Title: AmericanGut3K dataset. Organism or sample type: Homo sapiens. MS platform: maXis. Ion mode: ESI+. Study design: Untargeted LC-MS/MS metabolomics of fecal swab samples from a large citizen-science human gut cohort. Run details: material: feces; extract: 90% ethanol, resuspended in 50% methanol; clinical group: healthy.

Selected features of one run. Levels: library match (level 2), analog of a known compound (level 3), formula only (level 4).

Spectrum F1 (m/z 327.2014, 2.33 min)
89.0601 = 100 (C4H9O2+) | 133.0862 = 93 (C6H13O3+) | 327.2014 = 88 (precursor) | 177.1125 = 37 (C8H17O4+) | 239.1490 = 9 (C10H23O6+ (C4H8O2 lost)) | 221.1378 = 9 (C10H21O5+) | 134.0891 = 8 | 283.1760 = 8 (C12H27O7+ (C2H4O lost)) | 90.0639 = 7 | 178.1152 = 4
Best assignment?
Ion formula C14H31O8+; adduct and structure open. Likely class: Organooxygen compounds.

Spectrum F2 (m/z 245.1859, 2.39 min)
86.0969 = 100 (C5H12N+) | 245.1845 = 28 (precursor) | 227.0851 = 19 | 199.1830 = 8 | 84.0824 = 7 | 87.0978 = 7 | 225.0144 = 7 | 133.1037 = 7 | 156.0749 = 7 | 192.0364 = 7
Annotation?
Likely formula C12H24N2O3 ([M+H]+, ion C12H25N2O3+). Likely class: Carboxylic acids and derivatives.
Structure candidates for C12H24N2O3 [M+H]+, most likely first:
  Leucylleucine, CC(C)CC(N)C(=O)NC(CC(C)C)C(=O)O, p=0.25
  H-Leu-Ile-OH, CCC(C)C(NC(=O)C(N)CC(C)C)C(=O)O, p=0.14
  H-Ile-Leu-OH, CCC(C)C(N)C(=O)NC(CC(C)C)C(=O)O, p=0.06
  Isoleucylisoleucine, CCC(C)C(N)C(=O)NC(C(=O)O)C(C)CC, p=0.04
  none of these, p=0.51

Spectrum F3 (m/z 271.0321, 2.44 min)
156.0116 = 100 (C6H6NO2S+ (*S(=O)(=O)c1ccc(N)cc1)) | 271.0319 = 49 (precursor) | 108.0445 = 18 (C6H6NO+) | 92.0493 = 13 (C6H6N+ (*c1ccc(N)cc1)) | 157.0149 = 9 | 116.0279 = 6 (C3H6N3S+) | 158.0071 = 2
What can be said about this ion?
sulfamethizole, C9H10N4O2S2, [M+H]+, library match (level 2). SMILES c1cc(S(=O)(=O)Nc2nnc(C)s2)ccc1N. Class: Benzenoids > Benzene and substituted derivatives.

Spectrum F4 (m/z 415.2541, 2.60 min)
133.0862 = 100 (C6H13O3+ (*CCOCCOCCO)) | 415.2541 = 86 (precursor) | 89.0601 = 74 (C4H9O2+ (*CCOCCO)) | 177.1125 = 57 (C8H17O4+ (*CCOCCOCCOCCO)) | 221.1386 = 14 (C10H21O5+ (*CCOCCOCCOCCOCCO)) | 371.2273 = 8 (C16H35O9+ (C2H4O lost)) | 327.2012 = 8 (C14H31O8+ (*OCCOCCOCCOCCOCCOCCOCCO)) | 134.0894 = 7 | 265.1648 = 5 (C12H25O6+ (*CCOCCOCCOCCOCCOCCO)) | 283.1756 = 5 (C12H27O7+ (*OCCOCCOCCOCCOCCOCCO))
Which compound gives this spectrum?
[M+H]+, C18H38O10, OCCOCCOCCOCCOCCOCCOCCOCCOCCO, Nonaethylene glycol [level 2]. (Organic oxygen compounds > Organooxygen compounds)

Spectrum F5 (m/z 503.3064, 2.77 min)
133.0861 = 100 (C6H13O3+ (*CCOCCOCCO)) | 503.3060 = 91 (precursor) | 89.0600 = 80 (C4H9O2+ (*CCOCCO)) | 177.1123 = 62 (C8H17O4+ (*CCOCCOCCOCCO)) | 221.1387 = 19 (C10H21O5+ (*CCOCCOCCOCCOCCO)) | 265.1651 = 9 (C12H25O6+ (*CCOCCOCCOCCOCCOCCO)) | 134.0895 = 7 | 87.0440 = 6 (C4H7O2+) | 309.1907 = 6 | 459.2805 = 6 (C20H43O11+ (C2H4O lost))
Best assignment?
[M+H]+, C22H46O12, OCCOCCOCCOCCOCCOCCOCCOCCOCCOCCOCCO, undecaethylene glycol [level 2]. Compound class: Organooxygen compounds.

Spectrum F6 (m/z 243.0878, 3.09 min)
243.0877 = 100 (precursor) | 172.0877 = 37 (C10H10N3+ (C2HNO2 lost)) | 198.0661 = 23 (C11H8N3O+ (CH3NO lost)) | 216.0772 = 22 (C11H10N3O2+ (HCN lost)) | 170.0736 = 6 | 145.0753 = 5 (C9H9N2+ (C3H2N2O2 lost)) | 200.0817 = 3 (C11H10N3O+ (HNCO lost)) | 173.0900 = 3 | 225.1479 = 2 | 217.0849 = 2
What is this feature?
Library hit: lumichrome; C12H10N4O2; [M+H]+; Cc1cc2nc3[nH]c(=O)[nH]c(=O)c3nc2cc1C. (Organoheterocyclic compounds > Pteridines and derivatives)

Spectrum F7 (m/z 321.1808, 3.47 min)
168.1026 = 100 (C9H14NO2+) | 303.1701 = 95 (C17H23N2O3+ (H2O lost)) | 321.1814 = 82 (precursor) | 178.0865 = 64 (C10H12NO2+) | 196.0976 = 51 (C10H14NO3+) | 150.0914 = 42 (C9H12NO+) | 293.1874 = 38 | 126.0910 = 33 (C7H12NO+) | 275.1751 = 32 (C16H23N2O2+ (CH2O2 lost)) | 136.0760 = 26 (C8H10NO+)
Identity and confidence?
Likely formula C17H24N2O4 ([M+H]+, ion C17H25N2O4+).

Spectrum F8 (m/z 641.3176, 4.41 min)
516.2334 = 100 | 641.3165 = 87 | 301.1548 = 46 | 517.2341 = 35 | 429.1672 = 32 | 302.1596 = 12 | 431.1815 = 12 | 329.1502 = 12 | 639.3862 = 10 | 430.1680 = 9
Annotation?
No confident match or formula.

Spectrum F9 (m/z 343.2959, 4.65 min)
240.2332 = 100 (C15H30NO+) | 241.2381 = 23 | 167.1150 = 15 | 192.9747 = 13 | 155.0782 = 12 | 326.2152 = 12 | 340.2169 = 11 | 107.0859 = 10 (C8H11+) | 341.2787 = 10 | 193.1860 = 10
Identity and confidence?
Ion formula C19H39N2O3+; adduct and structure open. Likely class: Carboxylic acids and derivatives.

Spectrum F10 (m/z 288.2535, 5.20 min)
106.0868 = 100 (C4H12NO2+) | 288.2537 = 67 (precursor) | 88.0761 = 26 (C4H10NO+) | 227.2003 = 16 (C14H27O2+ (C2H7NO lost)) | 242.2479 = 6 (C15H32NO+ (CH2O2 lost)) | 107.0893 = 4 | 110.1052 = 3 | 228.2018 = 3 | 123.1142 = 3 | 183.1796 = 2
Which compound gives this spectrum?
Lauryl diethanolamide, CCCCCCCCCCCC(=O)N(CCO)CCO or a close isomer (C16H33NO3, [M+H]+). Likely class: Fatty Acyls.
Structure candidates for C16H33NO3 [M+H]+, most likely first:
  Lauryl diethanolamide, CCCCCCCCCCCC(=O)N(CCO)CCO, p=0.15
  none of these, p=0.85

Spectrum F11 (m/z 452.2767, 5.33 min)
311.2549 = 100 | 119.0874 = 14 | 423.1701 = 14 | 312.2600 = 12 | 428.1748 = 12 | 121.1016 = 10 (C9H13+) | 415.2845 = 10 | 193.0837 = 8 | 282.2851 = 8 | 361.2791 = 8
Which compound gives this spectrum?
LPE 16:1, C21H42NO7P, [M+H]+; lysophosphatidylethanolamine by its class-specific fragments. Double-bond position and branching are not determined.

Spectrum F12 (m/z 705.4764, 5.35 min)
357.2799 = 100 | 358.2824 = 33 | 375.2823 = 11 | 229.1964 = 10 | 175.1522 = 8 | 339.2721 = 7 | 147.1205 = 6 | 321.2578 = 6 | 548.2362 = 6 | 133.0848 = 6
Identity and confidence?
Unassigned.

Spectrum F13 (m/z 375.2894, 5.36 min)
357.2799 = 100 (C24H37O2+ (H2O lost)) | 358.2854 = 32 | 135.1175 = 31 (C10H15+) | 109.1012 = 18 (C8H13+) | 119.0847 = 17 (C9H11+) | 249.1948 = 16 | 161.1331 = 16 (C12H17+) | 173.1370 = 16 | 107.0855 = 15 (C8H11+) | 375.2870 = 14 (precursor)
What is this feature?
Ion formula C24H39O3+; adduct and structure open. Likely class: Steroids and steroid derivatives.

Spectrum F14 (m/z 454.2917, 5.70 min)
313.2739 = 100 (C19H37O3+) | 314.2810 = 16 | 452.2339 = 12 | 151.1166 = 12 | 431.1644 = 8 | 371.1625 = 8 | 420.3156 = 8 | 393.3175 = 7 | 164.0613 = 7 | 253.1967 = 7
Annotation?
LPE 16:0, C21H44NO7P, [M+H]+; lysophosphatidylethanolamine by its class-specific fragments.

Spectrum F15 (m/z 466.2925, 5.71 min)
325.2753 = 100 | 466.2956 = 47 (precursor) | 326.2770 = 39 | 294.2762 = 17 | 448.2784 = 16 (C22H43NO6P+ (H2O lost)) | 295.2869 = 9 | 313.2740 = 8 (C19H37O3+) | 123.1143 = 7 | 464.3045 = 6 | 155.0098 = 6 (C3H8O5P+)
Which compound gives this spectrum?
lysophosphatidylethanolamine; LPE 17:1; C22H44NO7P; [M+H]+.

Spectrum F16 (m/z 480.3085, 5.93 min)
339.2894 = 100 (C21H39O3+) | 480.3087 = 65 (precursor) | 462.2986 = 23 (C23H45NO6P+ (H2O lost)) | 340.2933 = 19 | 419.2511 = 11 | 308.2918 = 10 | 463.3008 = 9 | 216.0616 = 7 (C5H15NO6P+) | 142.0281 = 4 | 135.1188 = 4
What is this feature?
Fragments are those of a lysophosphatidylethanolamine. Mass fits LPE 18:1, C23H46NO7P, as [M+H]+.

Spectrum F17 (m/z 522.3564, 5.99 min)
184.0738 = 100 (C5H15NO4P+) | 522.3552 = 90 (precursor) | 203.1810 = 48 | 177.1141 = 24 | 465.2501 = 17 | 133.0906 = 16 | 504.3481 = 14 | 379.2910 = 12 | 476.1883 = 12 | 329.1952 = 11
What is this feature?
Lipid: LPC 18:1 (C26H52NO7P, [M+H]+).

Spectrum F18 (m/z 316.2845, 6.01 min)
254.2478 = 100 (C16H32NO+ (C2H6O2 lost)) | 316.2858 = 22 (precursor) | 255.2587 = 19 | 86.0579 = 11 | 139.1161 = 10 | 231.1390 = 7 | 255.2057 = 7 | 201.1131 = 6 | 293.1048 = 6 | 111.1189 = 5
Annotation?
Ion formula C18H38NO3+; adduct and structure open.

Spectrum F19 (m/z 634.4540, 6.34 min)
634.4521 = 100 (precursor) | 617.4241 = 32 (C33H61O10+ (NH3 lost)) | 133.0863 = 28 (C6H13O3+) | 291.2327 = 24 (C19H31O2+) | 247.2050 = 20 (C17H27O+) | 89.0591 = 14 (C4H9O2+) | 165.0921 = 8 | 121.0647 = 8 (C8H9O+) | 292.2367 = 7 | 618.4294 = 7
Best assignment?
Nonoxynol-9, CCCCCCCCCc1ccc(OCCOCCOCCOCCOCCOCCOCCOCCOCCO)cc1 or a close isomer (C33H60O10, [M+NH4]+).
Structure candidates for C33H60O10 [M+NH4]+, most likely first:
  Nonoxynol-9, CCCCCCCCCc1ccc(OCCOCCOCCOCCOCCOCCOCCOCCOCCO)cc1, p=0.42
  CCCCCCC(C)(C)c1ccc(OCCOCCOCCOCCOCCOCCOCCOCCOCCO)cc1, p=0.08
  CCC(C)CC(C)(CC)c1ccc(OCCOCCOCCOCCOCCOCCOCCOCCOCCO)cc1, p=0.04
  none of these, p=0.46

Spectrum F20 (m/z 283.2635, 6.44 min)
265.2531 = 100 (C18H33O+ (H2O lost)) | 247.2414 = 89 (C18H31+ (2 H2O lost)) | 97.1029 = 38 | 135.1171 = 35 (C10H15+) | 149.1337 = 34 | 95.0858 = 34 (C7H11+) | 153.1298 = 29 | 125.0976 = 28 | 85.1010 = 26 (C6H13+) | 81.0701 = 25 (C6H9+)
Best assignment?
Likely formula C18H34O2 ([M+H]+, ion C18H35O2+).

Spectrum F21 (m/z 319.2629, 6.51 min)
113.0602 = 100 (C6H9O2+) | 319.2635 = 63 (precursor) | 87.0455 = 44 | 81.0692 = 20 (C6H9+) | 121.1029 = 17 | 145.1013 = 14 (C11H13+) | 95.0857 = 13 (C7H11+) | 163.1481 = 12 (C12H19+) | 183.1384 = 11 (C11H19O2+) | 149.1357 = 10
Annotation?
Ion formula C21H35O2+; adduct and structure open.

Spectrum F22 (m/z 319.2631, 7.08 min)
319.2632 = 100 (precursor) | 85.0285 = 98 (C4H5O2+) | 113.0599 = 55 (C6H9O2+) | 95.0859 = 54 (C7H11+) | 83.0859 = 41 (C6H11+) | 81.0700 = 38 (C6H9+) | 95.0492 = 36 (C6H7O+) | 135.1163 = 34 (C10H15+) | 107.0862 = 31 (C8H11+) | 137.1335 = 31
What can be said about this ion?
Ion formula C21H35O2+; adduct and structure open.

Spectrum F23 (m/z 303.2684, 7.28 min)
303.2688 = 100 (precursor) | 81.0330 = 67 (C5H5O+) | 95.0853 = 39 (C7H11+) | 285.2566 = 24 (C21H33+ (H2O lost)) | 131.0861 = 24 (C10H11+) | 83.0862 = 22 (C6H11+) | 93.0700 = 21 (C7H9+) | 107.0859 = 21 (C8H11+) | 97.1025 = 20 | 119.0858 = 20 (C9H11+)
Best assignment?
Ion formula C21H35O+; adduct and structure open.

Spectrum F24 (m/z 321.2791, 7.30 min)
303.2692 = 100 (C21H35O+ (H2O lost)) | 121.1017 = 48 (C9H13+) | 285.2565 = 43 (C21H33+ (2 H2O lost)) | 107.0855 = 41 (C8H11+) | 304.2718 = 39 | 321.2752 = 39 (precursor) | 119.0849 = 26 (C9H11+) | 135.1147 = 22 | 133.1025 = 18 | 123.0790 = 17
Which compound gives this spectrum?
Ion formula C21H37O2+; adduct and structure open.
Structure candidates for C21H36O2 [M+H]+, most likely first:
  pregnanediol, CC(O)C1CCC2C3CCC4CC(O)CCC4(C)C3CCC12C, p=0.25
  bolasterone m, CC1CC2CC(O)CCC2(C)C2CCC3(C)C(CCC3(C)O)C12, p=0.10
  CC(O)C1CCC2C3CCC4CC(O)C(C)CC4C3CCC12C, p=0.09
  CC1CC2C(CCC3(C)C2CCC3(C)O)C2(C)CCC(O)CC12, p=0.05
  CC12CCC3C(CCC4CC(O)CCC43C)C1CCC2CCO, p=0.05
  none of these, p=0.46

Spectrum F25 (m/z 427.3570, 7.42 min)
165.0902 = 100 (C10H13O2+) | 427.3572 = 77 (precursor) | 149.0928 = 14 | 191.1065 = 14 (C12H15O2+) | 206.1285 = 8 | 205.1203 = 8 | 111.1186 = 7 | 345.2824 = 7 | 166.0951 = 7 | 163.1118 = 7 (C11H15O+)
Annotation?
Likely formula C29H46O2 ([M+H]+, ion C29H47O2+). Likely class: Prenol lipids.
Structure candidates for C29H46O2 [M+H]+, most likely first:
  CC(C)=CCCC(C)=CCCC(C)CCCC1(C)CCc2c(C)c(O)c(C)c(C)c2O1, p=0.38
  Cc1c(C)c2c(c(C)c1O)CCC(C)(CCCC(C)CC=CC(C)C=CCC(C)C)O2, p=0.09
  C=CC(C(C)CCC=C(C)CCCC(C)C)C1(C)CCc2c(C)c(O)c(C)c(C)c2O1, p=0.08
  none of these, p=0.45

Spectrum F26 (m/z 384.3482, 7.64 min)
338.3424 = 100 (C22H44NO+ (CH2O2 lost)) | 339.3412 = 28 | 137.1361 = 14 | 97.1015 = 11 (C7H13+) | 237.2207 = 10 (C16H29O+) | 111.1122 = 10 | 289.2923 = 10 | 265.2579 = 9 | 151.1510 = 8 | 163.1449 = 7
Annotation?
Ion formula C23H46NO3+; adduct and structure open.

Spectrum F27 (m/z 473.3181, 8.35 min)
361.1915 = 100 (C21H30O3P+) | 473.3164 = 58 (precursor) | 417.2534 = 50 (C25H38O3P+ (C4H8 lost)) | 249.0676 = 48 (C13H14O3P+) | 305.1307 = 46 (C17H22O3P+) | 362.1941 = 15 | 418.2598 = 11 (C25H39O3P+•) | 471.3217 = 11 | 250.0711 = 10 | 306.1370 = 10
What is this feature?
Likely formula C29H45O3P ([M+H]+, ion C29H46O3P+). Likely class: Benzene and substituted derivatives.
Structure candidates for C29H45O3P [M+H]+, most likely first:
  CC(C)(C)c1ccc(OP(C)(=O)Oc2ccc(C(C)(C)C)cc2C(C)(C)C)c(C(C)(C)C)c1, p=0.25
  bis(2,4-ditert-butylphenyl) methyl phosphite, COP(Oc1ccc(C(C)(C)C)cc1C(C)(C)C)Oc1ccc(C(C)(C)C)cc1C(C)(C)C, p=0.14
  Cc1cc(C(C)(C)C)c(OP(O)Oc2ccc(C(C)(C)C)cc2C(C)(C)C)c(C(C)(C)C)c1, p=0.11
  none of these, p=0.50

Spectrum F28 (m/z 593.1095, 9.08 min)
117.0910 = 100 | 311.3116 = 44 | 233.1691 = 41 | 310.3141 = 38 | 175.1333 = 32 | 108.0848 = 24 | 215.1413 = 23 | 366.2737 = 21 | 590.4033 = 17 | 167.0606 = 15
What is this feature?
Unknown.

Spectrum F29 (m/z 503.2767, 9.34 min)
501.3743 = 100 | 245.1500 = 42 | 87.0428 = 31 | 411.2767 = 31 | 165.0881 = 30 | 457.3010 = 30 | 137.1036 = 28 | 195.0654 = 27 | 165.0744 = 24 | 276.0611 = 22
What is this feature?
No annotation.

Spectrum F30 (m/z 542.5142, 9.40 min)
524.5053 = 100 (C33H66NO3+ (H2O lost)) | 542.5136 = 83 (precursor) | 270.2792 = 41 (C17H36NO+) | 252.2691 = 40 (C17H34N+) | 525.5092 = 34 | 272.2585 = 19 (C16H34NO2+) | 506.4955 = 10 | 253.2717 = 9 | 271.2809 = 8 | 240.2653 = 7
What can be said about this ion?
Likely formula C33H67NO4 ([M+H]+, ion C33H68NO4+). Likely class: Sphingolipids.
